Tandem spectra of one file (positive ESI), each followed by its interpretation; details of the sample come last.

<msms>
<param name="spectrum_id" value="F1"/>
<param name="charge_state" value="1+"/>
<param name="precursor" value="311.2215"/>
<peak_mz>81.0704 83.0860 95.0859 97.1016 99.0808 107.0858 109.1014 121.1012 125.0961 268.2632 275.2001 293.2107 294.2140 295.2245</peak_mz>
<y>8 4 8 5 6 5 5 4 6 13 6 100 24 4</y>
<label>"C6H9+" "C6H11+" "C7H11+" "C7H13+" "C6H11O+" "C8H11+" "C8H13+" "C9H13+" "C8H13O+" "" "C18H27O2+ (2 H2O lost)" "C18H29O3+ (H2O lost)" "" ""</label>
</msms>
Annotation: The ion is C18H31O4+. Elutes at 5.1 min.

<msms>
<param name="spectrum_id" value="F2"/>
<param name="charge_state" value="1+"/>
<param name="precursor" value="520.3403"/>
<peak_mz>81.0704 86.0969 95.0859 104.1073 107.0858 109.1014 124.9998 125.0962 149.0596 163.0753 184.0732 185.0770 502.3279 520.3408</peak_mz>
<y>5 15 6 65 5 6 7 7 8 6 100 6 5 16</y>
<label>"C6H9+" "C5H12N+" "C7H11+" "C5H14NO+" "C8H11+" "C8H13+" "C2H6O4P+" "C8H13O+" "C9H9O2+" "C10H11O2+" "C5H15NO4P+" "" "C26H49NO6P+ (H2O lost)" "C26H51NO7P+ (precursor)"</label>
</msms>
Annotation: Lipid: LPC 18:2 (C26H50NO7P, [M+H]+). Elutes at 5.2 min.

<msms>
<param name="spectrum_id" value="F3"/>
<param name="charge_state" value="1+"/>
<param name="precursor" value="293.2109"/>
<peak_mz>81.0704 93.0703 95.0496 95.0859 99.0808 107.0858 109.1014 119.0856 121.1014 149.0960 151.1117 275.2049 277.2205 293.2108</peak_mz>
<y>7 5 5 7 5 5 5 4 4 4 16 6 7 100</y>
<label>"C6H9+" "C7H9+" "C6H7O+" "C7H11+" "C6H11O+" "C8H11+" "C8H13+" "C9H11+" "C9H13+" "C10H13O+" "C10H15O+" "" "" "C18H29O3+ (precursor)"</label>
</msms>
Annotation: The ion is C18H29O3+. Likely class: Fatty Acyls. Elutes at 5.2 min.

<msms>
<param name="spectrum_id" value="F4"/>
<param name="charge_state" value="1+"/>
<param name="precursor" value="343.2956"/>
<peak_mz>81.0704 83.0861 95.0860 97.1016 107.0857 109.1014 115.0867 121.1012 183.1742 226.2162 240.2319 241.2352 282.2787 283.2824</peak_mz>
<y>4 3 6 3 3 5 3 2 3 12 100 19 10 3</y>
<label>"C6H9+" "C6H11+" "C7H11+" "" "" "C8H13+" "" "" "C12H23O+" "" "C15H30NO+" "" "" ""</label>
</msms>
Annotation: Formula C19H38N2O3, ion [M+H]+. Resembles Lauramidopropyl betaine (CCCCCCCCCCCC(=O)NCCC[N+](C)(C)CC(=O)[O-]) but not peak for peak; possibly an isomer. The spectrum does not place double bonds or branches. Belongs to Carboxylic acids and derivatives. Elutes at 5.2 min.

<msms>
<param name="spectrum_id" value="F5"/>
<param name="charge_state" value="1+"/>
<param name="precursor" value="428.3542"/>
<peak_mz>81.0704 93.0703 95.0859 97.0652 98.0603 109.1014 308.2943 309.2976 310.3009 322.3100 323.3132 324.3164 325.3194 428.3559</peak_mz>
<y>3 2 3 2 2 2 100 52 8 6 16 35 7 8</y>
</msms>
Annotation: Unknown. Elutes at 5.2 min.

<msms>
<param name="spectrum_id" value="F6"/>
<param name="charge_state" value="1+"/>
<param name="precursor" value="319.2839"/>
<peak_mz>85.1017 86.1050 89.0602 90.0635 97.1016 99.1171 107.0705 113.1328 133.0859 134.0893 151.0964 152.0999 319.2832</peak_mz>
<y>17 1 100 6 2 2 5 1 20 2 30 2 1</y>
<label>"C6H13+" "" "" "" "C7H13+" "C7H15+" "C4H11O3+" "C8H17+" "" "" "C6H15O4+" "" "C18H39O4+ (precursor)"</label>
</msms>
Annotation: Tentative: Triethylene Glycol Monododecyl Ether (C18H38O4, [M+H]+), CCCCCCCCCCCCOCCOCCOCCO, or a close isomer. The spectrum does not place double bonds or branches. Elutes at 5.3 min.

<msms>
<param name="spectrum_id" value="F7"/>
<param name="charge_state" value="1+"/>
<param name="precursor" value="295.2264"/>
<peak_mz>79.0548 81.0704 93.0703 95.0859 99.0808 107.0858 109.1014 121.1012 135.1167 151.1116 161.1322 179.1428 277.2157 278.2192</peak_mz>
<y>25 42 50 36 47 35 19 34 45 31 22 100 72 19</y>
<label>"C6H7+" "C6H9+" "C7H9+" "C7H11+" "C6H11O+" "C8H11+" "C8H13+" "C9H13+" "C10H15+" "C10H15O+" "C12H17+" "C12H19O+" "C18H29O2+ (H2O lost)" ""</label>
</msms>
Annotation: C18H31O3+; most likely C18H30O3 as [M+H]+. No structure assigned. Elutes at 5.3 min.

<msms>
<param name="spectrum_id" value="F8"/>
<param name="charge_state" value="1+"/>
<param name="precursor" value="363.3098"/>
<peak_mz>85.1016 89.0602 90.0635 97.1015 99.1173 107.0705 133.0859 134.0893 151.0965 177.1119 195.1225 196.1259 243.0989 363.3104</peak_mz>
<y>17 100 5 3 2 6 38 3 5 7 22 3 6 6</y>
<label>"C6H13+" "" "" "" "" "C4H11O3+" "" "" "C6H15O4+" "" "C8H19O5+" "" "" "C20H43O5+ (precursor)"</label>
</msms>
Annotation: The ion is C20H43O5+. Likely class: Organooxygen compounds. Elutes at 5.3 min.

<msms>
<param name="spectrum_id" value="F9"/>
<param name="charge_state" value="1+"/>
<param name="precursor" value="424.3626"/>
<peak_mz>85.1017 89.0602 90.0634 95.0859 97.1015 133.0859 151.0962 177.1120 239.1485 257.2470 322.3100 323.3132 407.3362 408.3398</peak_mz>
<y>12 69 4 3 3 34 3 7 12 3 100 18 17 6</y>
<label>"C6H13+" "" "" "" "" "" "" "" "C10H23O6+" "" "C21H40NO+" "" "C22H47O6+ (NH3 lost)" ""</label>
</msms>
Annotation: The ion is C22H50NO6+. Likely class: Organooxygen compounds. Elutes at 5.3 min.

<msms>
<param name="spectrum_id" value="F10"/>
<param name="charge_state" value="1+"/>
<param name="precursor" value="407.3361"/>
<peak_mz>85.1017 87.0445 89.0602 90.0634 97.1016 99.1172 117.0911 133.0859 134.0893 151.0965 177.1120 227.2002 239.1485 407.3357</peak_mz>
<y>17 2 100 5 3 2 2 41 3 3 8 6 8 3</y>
<label>"C6H13+" "C4H7O2+" "" "" "C7H13+" "C7H15+" "C6H13O2+" "" "" "C6H15O4+" "" "" "C10H23O6+" "C22H47O6+ (precursor)"</label>
</msms>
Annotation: Tentative: Laureth-5 (C22H46O6, [M+H]+), O(CCO)CCOCCOCCOCCOCCCCCCCCCCCC, or a close isomer. The spectrum does not place double bonds or branches. Possibly an in-source product of F9. Elutes at 5.4 min.

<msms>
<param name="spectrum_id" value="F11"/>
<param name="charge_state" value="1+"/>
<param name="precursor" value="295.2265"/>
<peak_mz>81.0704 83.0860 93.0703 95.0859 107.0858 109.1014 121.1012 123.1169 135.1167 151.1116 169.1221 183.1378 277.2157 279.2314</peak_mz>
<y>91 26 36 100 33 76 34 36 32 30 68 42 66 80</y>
<label>"C6H9+" "C6H11+" "C7H9+" "C7H11+" "C8H11+" "C8H13+" "C9H13+" "C9H15+" "C10H15+" "C10H15O+" "C10H17O2+" "C11H19O2+" "C18H29O2+ (H2O lost)" ""</label>
</msms>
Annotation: The ion is C18H31O3+. Elutes at 5.4 min.

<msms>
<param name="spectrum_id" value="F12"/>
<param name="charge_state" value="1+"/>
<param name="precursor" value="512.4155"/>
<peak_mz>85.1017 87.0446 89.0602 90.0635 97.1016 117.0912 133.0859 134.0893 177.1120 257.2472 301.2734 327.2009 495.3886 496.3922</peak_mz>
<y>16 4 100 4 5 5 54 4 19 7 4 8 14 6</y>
<label>"C6H13+" "C4H7O2+" "C4H9O2+" "" "C7H13+" "C6H13O2+" "C6H13O3+" "" "C8H17O4+" "C16H33O2+" "" "C14H31O8+" "C26H55O8+ (NH3 lost)" ""</label>
</msms>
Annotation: The ion is C26H58NO8+. Likely class: Organooxygen compounds. Elutes at 5.4 min.

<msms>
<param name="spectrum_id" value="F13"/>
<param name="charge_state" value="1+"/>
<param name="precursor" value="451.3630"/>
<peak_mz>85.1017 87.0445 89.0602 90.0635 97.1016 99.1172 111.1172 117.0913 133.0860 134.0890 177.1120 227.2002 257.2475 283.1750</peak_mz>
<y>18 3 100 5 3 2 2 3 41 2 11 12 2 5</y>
<label>"C6H13+" "" "" "" "" "" "" "" "" "" "" "C14H27O2+" "" "C12H27O7+"</label>
</msms>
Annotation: The ion is C24H51O7+. Likely class: Organooxygen compounds. Elutes at 5.4 min.

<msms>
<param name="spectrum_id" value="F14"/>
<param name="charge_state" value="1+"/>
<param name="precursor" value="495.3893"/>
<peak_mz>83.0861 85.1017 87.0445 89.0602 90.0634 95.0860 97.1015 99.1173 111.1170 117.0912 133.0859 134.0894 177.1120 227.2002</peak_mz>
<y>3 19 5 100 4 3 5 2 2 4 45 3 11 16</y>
<label>"C6H11+" "C6H13+" "C4H7O2+" "C4H9O2+" "" "" "C7H13+" "C7H15+" "C8H15+" "C6H13O2+" "C6H13O3+" "" "C8H17O4+" ""</label>
</msms>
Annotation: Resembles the [M+H]+ spectrum of Laureth-5 (CCCCCCCCCCCCOCCOCCOCCOCCOCCO, m/z 407.3367); the precursor differs by +C4H8O2. That gives C26H54O8 ([M+H]+). Treat the relationship as a lead only. Elutes at 5.4 min.

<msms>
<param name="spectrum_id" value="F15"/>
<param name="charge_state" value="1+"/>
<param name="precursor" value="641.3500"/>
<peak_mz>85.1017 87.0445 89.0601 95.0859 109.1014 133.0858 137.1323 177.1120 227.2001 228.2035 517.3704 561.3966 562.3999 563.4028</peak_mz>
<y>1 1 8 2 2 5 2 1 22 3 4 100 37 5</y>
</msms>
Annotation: No confident match or formula. Elutes at 5.4 min.

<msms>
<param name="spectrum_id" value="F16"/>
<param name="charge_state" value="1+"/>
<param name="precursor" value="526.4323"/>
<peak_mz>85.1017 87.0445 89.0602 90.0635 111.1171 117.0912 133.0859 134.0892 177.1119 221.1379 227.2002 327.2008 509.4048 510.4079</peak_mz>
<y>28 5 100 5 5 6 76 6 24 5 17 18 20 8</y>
<label>"C6H13+" "C4H7O2+" "" "" "C8H15+" "C6H13O2+" "" "" "" "" "C14H27O2+" "C14H31O8+" "C27H57O8+ (NH3 lost)" ""</label>
</msms>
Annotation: C27H60NO8+; most likely C27H56O8 as [M+NH4]+. No structure assigned. Likely class: Organooxygen compounds. Elutes at 5.5 min.
Possible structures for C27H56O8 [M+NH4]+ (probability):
- CCCCCCCCCCCCCOCCOCCOCCOCCOCCOCCOCCO: 19%
- CCCCCCCCCCCC(C)OCCOCCOCCOCCOCCOCCOCCO (in silico): 10%
- other: 71%

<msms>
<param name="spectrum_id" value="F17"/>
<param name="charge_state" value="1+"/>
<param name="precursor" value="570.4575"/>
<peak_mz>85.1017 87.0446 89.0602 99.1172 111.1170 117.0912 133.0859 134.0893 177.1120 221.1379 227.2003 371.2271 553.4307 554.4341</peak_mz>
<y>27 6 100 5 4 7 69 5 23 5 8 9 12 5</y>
<label>"C6H13+" "C4H7O2+" "C4H9O2+" "C7H15+" "C8H15+" "C6H13O2+" "C6H13O3+" "" "C8H17O4+" "C10H21O5+" "" "C16H35O9+" "C29H61O9+ (NH3 lost)" ""</label>
</msms>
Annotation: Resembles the [M+NH4]+ spectrum of Polidocanol (CCCCCCCCCCCCOCCOCCOCCOCCOCCOCCOCCOCCOCCO, m/z 600.4681); the precursor differs by -CH2O. So [M+NH4]+ of C29H60O9. The link is tentative. Elutes at 5.5 min.

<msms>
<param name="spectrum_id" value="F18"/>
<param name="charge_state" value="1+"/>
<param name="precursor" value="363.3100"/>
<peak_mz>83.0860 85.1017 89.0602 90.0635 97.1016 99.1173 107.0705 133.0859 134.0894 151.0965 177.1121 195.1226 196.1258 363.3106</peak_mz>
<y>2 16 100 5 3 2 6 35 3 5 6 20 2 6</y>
<label>"" "C6H13+" "" "" "" "" "C4H11O3+" "" "" "C6H15O4+" "" "C8H19O5+" "" "C20H43O5+ (precursor)"</label>
</msms>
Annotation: The ion is C20H43O5+. Likely class: Organooxygen compounds. Elutes at 5.5 min.

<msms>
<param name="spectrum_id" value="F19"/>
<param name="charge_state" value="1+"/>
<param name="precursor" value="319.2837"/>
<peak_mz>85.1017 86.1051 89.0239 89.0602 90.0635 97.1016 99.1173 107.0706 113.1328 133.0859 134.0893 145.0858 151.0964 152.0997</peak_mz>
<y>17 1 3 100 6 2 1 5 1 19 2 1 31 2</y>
<label>"C6H13+" "" "" "" "" "C7H13+" "C7H15+" "C4H11O3+" "C8H17+" "" "" "" "C6H15O4+" ""</label>
</msms>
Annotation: Formula C18H38O4, ion [M+H]+. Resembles Triethylene Glycol Monododecyl Ether (CCCCCCCCCCCCOCCOCCOCCO) but not peak for peak; possibly an isomer. The spectrum does not place double bonds or branches. Elutes at 5.6 min.

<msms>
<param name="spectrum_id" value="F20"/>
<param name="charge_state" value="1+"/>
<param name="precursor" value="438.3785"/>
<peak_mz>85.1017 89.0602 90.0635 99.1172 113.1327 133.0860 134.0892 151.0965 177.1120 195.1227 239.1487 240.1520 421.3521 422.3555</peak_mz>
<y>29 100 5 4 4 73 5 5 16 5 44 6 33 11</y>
<label>"C6H13+" "" "" "C7H15+" "" "" "" "C6H15O4+" "" "C8H19O5+" "C10H23O6+" "" "C23H49O6+ (NH3 lost)" ""</label>
</msms>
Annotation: C23H52NO6+; most likely C23H48O6 as [M+NH4]+. No structure assigned. Likely class: Organooxygen compounds. Elutes at 5.6 min.
Possible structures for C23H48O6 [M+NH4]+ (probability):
- 2-[2-[2-[2-(2-tridecoxyethoxy)ethoxy]ethoxy]ethoxy]ethanol, CCCCCCCCCCCCCOCCOCCOCCOCCOCCO: 30%
- other: 70%

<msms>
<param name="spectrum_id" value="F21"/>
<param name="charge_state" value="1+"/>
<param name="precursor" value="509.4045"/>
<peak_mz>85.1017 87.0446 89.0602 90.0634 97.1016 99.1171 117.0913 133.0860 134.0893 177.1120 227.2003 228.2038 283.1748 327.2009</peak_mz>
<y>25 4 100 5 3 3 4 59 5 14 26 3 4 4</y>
<label>"C6H13+" "" "" "" "" "" "C6H13O2+" "" "" "" "C14H27O2+" "" "C12H27O7+" "C14H31O8+"</label>
</msms>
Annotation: C27H57O8+; most likely C27H56O8 as [M+H]+. No structure assigned. Likely class: Organooxygen compounds. Elutes at 5.6 min.
Possible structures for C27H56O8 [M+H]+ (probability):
- CCCCCCCCCCCCCOCCOCCOCCOCCOCCOCCOCCO: 13%
- CC(C)CCCCCCCCCCOCCOCCOCCOCCOCCOCCOCCO: 9%
- other: 78%

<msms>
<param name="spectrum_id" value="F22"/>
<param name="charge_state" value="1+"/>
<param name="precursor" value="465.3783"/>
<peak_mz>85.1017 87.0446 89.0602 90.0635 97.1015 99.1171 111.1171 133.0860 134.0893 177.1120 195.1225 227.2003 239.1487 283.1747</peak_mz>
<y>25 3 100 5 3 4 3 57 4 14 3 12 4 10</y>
<label>"C6H13+" "" "" "" "" "" "" "" "" "" "" "C14H27O2+" "C10H23O6+" "C12H27O7+"</label>
</msms>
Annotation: C25H53O7+; most likely C25H52O7 as [M+H]+. No structure assigned. Likely class: Organooxygen compounds. Elutes at 5.6 min.
Possible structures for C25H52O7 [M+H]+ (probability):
- CCCCCCCCCCCCCOCCOCCOCCOCCOCCOCCO: 30%
- CC(C)CCCCCCCCCCOCCOCCOCCOCCOCCOCCO: 5%
- other: 65%

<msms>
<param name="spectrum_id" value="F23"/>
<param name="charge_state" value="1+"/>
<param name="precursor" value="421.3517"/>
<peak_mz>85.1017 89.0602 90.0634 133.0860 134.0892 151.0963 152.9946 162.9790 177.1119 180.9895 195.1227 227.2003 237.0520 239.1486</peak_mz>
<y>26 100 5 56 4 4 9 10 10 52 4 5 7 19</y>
<label>"C6H13+" "" "" "" "" "" "" "" "" "" "C8H19O5+" "C14H27O2+" "" "C10H23O6+"</label>
</msms>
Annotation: C23H49O6+; most likely C23H48O6 as [M+H]+. No structure assigned. Likely class: Organooxygen compounds. Elutes at 5.6 min.
Possible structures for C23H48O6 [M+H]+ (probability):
- 2-[2-[2-[2-(2-tridecoxyethoxy)ethoxy]ethoxy]ethoxy]ethanol, CCCCCCCCCCCCCOCCOCCOCCOCCOCCO: 30%
- other: 70%

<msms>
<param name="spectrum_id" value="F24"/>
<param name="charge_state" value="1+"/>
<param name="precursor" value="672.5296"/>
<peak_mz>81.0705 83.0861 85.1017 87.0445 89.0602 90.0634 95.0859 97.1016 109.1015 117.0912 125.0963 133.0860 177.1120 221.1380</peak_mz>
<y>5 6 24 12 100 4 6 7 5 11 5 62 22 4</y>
<label>"C6H9+" "C6H11+" "C6H13+" "C4H7O2+" "C4H9O2+" "" "C7H11+" "C7H13+" "C8H13+" "C6H13O2+" "C8H13O+" "C6H13O3+" "C8H17O4+" "C10H21O5+"</label>
</msms>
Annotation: C34H74NO11+; most likely C34H70O11 as [M+NH4]+. No structure assigned. Likely class: Organooxygen compounds. Elutes at 5.6 min.
Possible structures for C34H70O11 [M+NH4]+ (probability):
- CCCCCCCCCCCCCCOCCOCCOCCOCCOCCOCCOCCOCCOCCOCCO: 50%
- other: 50%

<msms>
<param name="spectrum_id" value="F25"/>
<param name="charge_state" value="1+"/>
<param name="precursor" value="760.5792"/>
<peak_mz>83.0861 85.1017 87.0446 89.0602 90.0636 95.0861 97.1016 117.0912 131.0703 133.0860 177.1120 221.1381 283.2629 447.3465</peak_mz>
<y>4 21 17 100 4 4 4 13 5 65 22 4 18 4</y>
<label>"C6H11+" "C6H13+" "C4H7O2+" "C4H9O2+" "" "" "C7H13+" "C6H13O2+" "C6H11O3+" "C6H13O3+" "C8H17O4+" "C10H21O5+" "C18H35O2+" ""</label>
</msms>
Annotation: C38H82NO13+; most likely C38H78O13 as [M+NH4]+. No structure assigned. Likely class: Organooxygen compounds. Elutes at 5.7 min.
Possible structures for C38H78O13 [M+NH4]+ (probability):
- CCCCCCCCCCCCCCOCCOCCOCCOCCOCCOCCOCCOCCOCCOCCOCCOCCO: 30%
- other: 70%

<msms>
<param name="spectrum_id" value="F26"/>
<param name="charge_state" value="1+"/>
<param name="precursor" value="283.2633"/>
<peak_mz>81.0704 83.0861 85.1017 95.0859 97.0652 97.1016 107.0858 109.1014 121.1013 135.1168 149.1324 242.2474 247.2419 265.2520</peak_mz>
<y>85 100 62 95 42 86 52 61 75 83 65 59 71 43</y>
<label>"C6H9+" "C6H11+" "C6H13+" "C7H11+" "C6H9O+" "C7H13+" "C8H11+" "C8H13+" "C9H13+" "C10H15+" "C11H17+" "" "C18H31+ (2 H2O lost)" "C18H33O+ (H2O lost)"</label>
</msms>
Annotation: The ion is C18H35O2+. Elutes at 5.7 min.

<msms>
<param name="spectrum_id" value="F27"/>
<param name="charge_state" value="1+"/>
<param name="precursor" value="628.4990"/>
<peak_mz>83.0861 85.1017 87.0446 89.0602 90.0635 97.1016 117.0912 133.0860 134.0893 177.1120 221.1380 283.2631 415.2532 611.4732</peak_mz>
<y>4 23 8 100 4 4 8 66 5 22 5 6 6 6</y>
<label>"C6H11+" "C6H13+" "C4H7O2+" "C4H9O2+" "" "C7H13+" "C6H13O2+" "C6H13O3+" "" "C8H17O4+" "C10H21O5+" "" "C18H39O10+" "C32H67O10+ (NH3 lost)"</label>
</msms>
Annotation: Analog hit: Polidocanol | CCCCCCCCCCCCOCCOCCOCCOCCOCCOCCOCCOCCOCCO | [M+NH4]+ | delta +28.0313 | +C2H4. Ion C32H70NO10+, neutral C32H66O10. Most simply C2H4 more (chain two carbons longer, or two methyls), position undetermined. The formula is firmer than the structure. Elutes at 5.7 min.

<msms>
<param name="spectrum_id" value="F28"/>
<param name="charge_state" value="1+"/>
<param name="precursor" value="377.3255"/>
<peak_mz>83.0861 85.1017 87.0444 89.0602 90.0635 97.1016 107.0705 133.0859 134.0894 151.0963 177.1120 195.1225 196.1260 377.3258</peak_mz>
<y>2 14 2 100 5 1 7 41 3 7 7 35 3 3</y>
<label>"" "C6H13+" "" "" "" "" "C4H11O3+" "" "" "C6H15O4+" "" "C8H19O5+" "" "C21H45O5+ (precursor)"</label>
</msms>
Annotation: The ion is C21H45O5+. Likely class: Organooxygen compounds. Elutes at 5.7 min.

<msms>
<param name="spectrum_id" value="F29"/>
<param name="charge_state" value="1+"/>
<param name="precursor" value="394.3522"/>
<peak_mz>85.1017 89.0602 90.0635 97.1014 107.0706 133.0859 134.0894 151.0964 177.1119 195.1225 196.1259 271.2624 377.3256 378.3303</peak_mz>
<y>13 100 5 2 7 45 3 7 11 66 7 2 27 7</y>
<label>"C6H13+" "" "" "" "C4H11O3+" "" "" "C6H15O4+" "" "C8H19O5+" "" "" "C21H45O5+ (NH3 lost)" ""</label>
</msms>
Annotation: C21H48NO5+; most likely C21H44O5 as [M+NH4]+. No structure assigned. Elutes at 5.7 min.
Possible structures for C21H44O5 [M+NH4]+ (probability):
- 2-[2-[2-(2-tridecoxyethoxy)ethoxy]ethoxy]ethanol, CCCCCCCCCCCCCOCCOCCOCCOCCO: 30%
- 2-[2-[2-[2-(11-methyldodecoxy)ethoxy]ethoxy]ethoxy]ethanol, CC(C)CCCCCCCCCCOCCOCCOCCOCCO: 5%
- other: 65%

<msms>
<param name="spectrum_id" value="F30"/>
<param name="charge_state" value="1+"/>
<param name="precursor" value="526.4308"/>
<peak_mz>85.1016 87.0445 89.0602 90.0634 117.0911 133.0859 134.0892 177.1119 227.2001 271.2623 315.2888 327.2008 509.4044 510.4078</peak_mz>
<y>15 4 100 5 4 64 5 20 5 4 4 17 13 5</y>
<label>"C6H13+" "C4H7O2+" "" "" "C6H13O2+" "" "" "" "C14H27O2+" "" "" "C14H31O8+" "C27H57O8+ (NH3 lost)" ""</label>
</msms>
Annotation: C27H60NO8+; most likely C27H56O8 as [M+NH4]+. No structure assigned. Likely class: Organooxygen compounds. Elutes at 5.7 min.
Possible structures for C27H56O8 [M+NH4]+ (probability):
- CCCCCCCCCCCCCOCCOCCOCCOCCOCCOCCOCCO: 19%
- CCCCCCCCCCCC(C)OCCOCCOCCOCCOCCOCCOCCO (in silico): 10%
- other: 71%

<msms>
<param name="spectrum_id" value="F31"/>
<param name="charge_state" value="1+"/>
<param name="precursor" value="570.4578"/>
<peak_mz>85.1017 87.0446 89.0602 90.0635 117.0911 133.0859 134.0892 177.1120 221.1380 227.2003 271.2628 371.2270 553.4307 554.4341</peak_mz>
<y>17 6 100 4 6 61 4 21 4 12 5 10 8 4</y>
<label>"C6H13+" "C4H7O2+" "C4H9O2+" "" "C6H13O2+" "C6H13O3+" "" "C8H17O4+" "C10H21O5+" "" "C17H35O2+" "C16H35O9+" "C29H61O9+ (NH3 lost)" ""</label>
</msms>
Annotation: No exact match. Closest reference: Polidocanol, CCCCCCCCCCCCOCCOCCOCCOCCOCCOCCOCCOCCOCCO ([M+NH4]+ 600.4681), shifted by -30.0106 (-CH2O). That gives C29H60O9 ([M+NH4]+). Treat the relationship as a lead only. Elutes at 5.7 min.

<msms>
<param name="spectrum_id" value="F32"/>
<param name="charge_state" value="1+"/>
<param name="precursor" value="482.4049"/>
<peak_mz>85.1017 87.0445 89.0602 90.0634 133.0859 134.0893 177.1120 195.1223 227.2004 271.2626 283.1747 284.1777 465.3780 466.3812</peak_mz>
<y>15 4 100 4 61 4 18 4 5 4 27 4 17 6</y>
<label>"C6H13+" "" "" "" "" "" "" "" "C14H27O2+" "" "C12H27O7+" "" "C25H53O7+ (NH3 lost)" ""</label>
</msms>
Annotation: C25H56NO7+; most likely C25H52O7 as [M+NH4]+. No structure assigned. Likely class: Organooxygen compounds. Elutes at 5.7 min.
Possible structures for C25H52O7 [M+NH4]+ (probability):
- CCCCCCCCCCCCCOCCOCCOCCOCCOCCOCCO: 30%
- CC(C)CCCCCCCCCCOCCOCCOCCOCCOCCOCCO: 12%
- other: 58%

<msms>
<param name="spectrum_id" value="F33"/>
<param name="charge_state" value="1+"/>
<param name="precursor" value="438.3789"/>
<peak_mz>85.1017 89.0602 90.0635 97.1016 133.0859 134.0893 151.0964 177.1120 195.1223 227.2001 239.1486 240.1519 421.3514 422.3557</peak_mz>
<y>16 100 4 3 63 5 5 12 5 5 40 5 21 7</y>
<label>"C6H13+" "" "" "" "" "" "C6H15O4+" "" "C8H19O5+" "C14H27O2+" "C10H23O6+" "" "C23H49O6+ (NH3 lost)" ""</label>
</msms>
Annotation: C23H52NO6+; most likely C23H48O6 as [M+NH4]+. No structure assigned. Likely class: Organooxygen compounds. Elutes at 5.8 min.
Possible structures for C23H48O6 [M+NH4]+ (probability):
- 2-[2-[2-[2-(2-tridecoxyethoxy)ethoxy]ethoxy]ethoxy]ethanol, CCCCCCCCCCCCCOCCOCCOCCOCCOCCO: 30%
- other: 70%

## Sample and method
Listed for the study as a whole: Homo sapiens, environmental samples
Instrument: Orbitrap (Q-Exactive)
Study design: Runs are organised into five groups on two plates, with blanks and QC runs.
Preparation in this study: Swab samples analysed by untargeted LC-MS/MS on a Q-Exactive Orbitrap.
Material: swab
